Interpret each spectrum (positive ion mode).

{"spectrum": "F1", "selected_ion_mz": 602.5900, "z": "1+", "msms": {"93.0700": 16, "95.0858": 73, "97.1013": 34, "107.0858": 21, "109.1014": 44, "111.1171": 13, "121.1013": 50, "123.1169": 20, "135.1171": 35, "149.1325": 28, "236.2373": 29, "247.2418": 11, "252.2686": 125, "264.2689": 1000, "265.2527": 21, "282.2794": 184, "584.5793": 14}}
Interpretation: Likely formula C40H77NO3 ([M+H-H2O]+, ion C40H76NO2+). Confidence 0.97. tR 60.7 min.
Peak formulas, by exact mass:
  m/z 282.2794 C18H36NO+
  m/z 264.2689 C18H34N+
  m/z 252.2686 C17H34N+
  m/z 121.1013 C9H13+
  m/z 109.1014 C8H13+
  m/z 95.0858 C7H11+

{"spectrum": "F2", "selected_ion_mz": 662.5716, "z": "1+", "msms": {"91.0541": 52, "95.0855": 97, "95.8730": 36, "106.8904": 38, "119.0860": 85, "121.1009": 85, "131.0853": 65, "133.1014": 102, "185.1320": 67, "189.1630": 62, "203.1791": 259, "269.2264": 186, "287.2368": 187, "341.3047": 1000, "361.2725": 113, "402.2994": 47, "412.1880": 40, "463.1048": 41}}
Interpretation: Tentative: DG 18:0_20:4 (C41H72O5, [M+NH4]+). tR 60.7 min.
Peak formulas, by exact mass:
  m/z 361.2725 C23H37O3+
  m/z 341.3047 C21H41O3+
  m/z 287.2368 C20H31O+
  m/z 269.2264 C20H29+
  m/z 203.1791 C15H23+
  m/z 189.1630 C14H21+
  m/z 185.1320 C14H17+
  m/z 133.1014 C10H13+
  m/z 131.0853 C10H11+
  m/z 121.1009 C9H13+
  m/z 119.0860 C9H11+
  m/z 95.0855 C7H11+
  m/z 91.0541 C7H7+

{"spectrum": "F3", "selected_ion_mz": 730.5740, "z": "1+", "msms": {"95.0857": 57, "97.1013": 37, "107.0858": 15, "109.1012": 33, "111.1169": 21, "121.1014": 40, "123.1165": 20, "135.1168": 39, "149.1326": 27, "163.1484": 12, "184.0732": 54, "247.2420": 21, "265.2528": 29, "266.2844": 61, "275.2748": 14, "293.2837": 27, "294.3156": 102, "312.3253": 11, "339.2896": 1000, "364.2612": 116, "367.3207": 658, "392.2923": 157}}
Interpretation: The ion is C41H81NO7P+. Confidence 0.99. tR 60.8 min.
Peak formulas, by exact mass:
  m/z 392.2923 C20H43NO4P+
  m/z 367.3207 C23H43O3+
  m/z 364.2612 C18H39NO4P+
  m/z 339.2896 C21H39O3+
  m/z 294.3156 C20H40N+
  m/z 266.2844 C18H36N+
  m/z 184.0732 C5H15NO4P+
  m/z 121.1014 C9H13+
  m/z 95.0857 C7H11+

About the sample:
Organism or sample type: Mus musculus
Instrument: LTQ Orbitrap Velos
Preparation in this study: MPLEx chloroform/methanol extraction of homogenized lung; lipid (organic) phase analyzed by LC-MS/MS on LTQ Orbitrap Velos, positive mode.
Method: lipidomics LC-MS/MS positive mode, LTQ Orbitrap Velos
Material: lung
Time: 7 days
Dataset: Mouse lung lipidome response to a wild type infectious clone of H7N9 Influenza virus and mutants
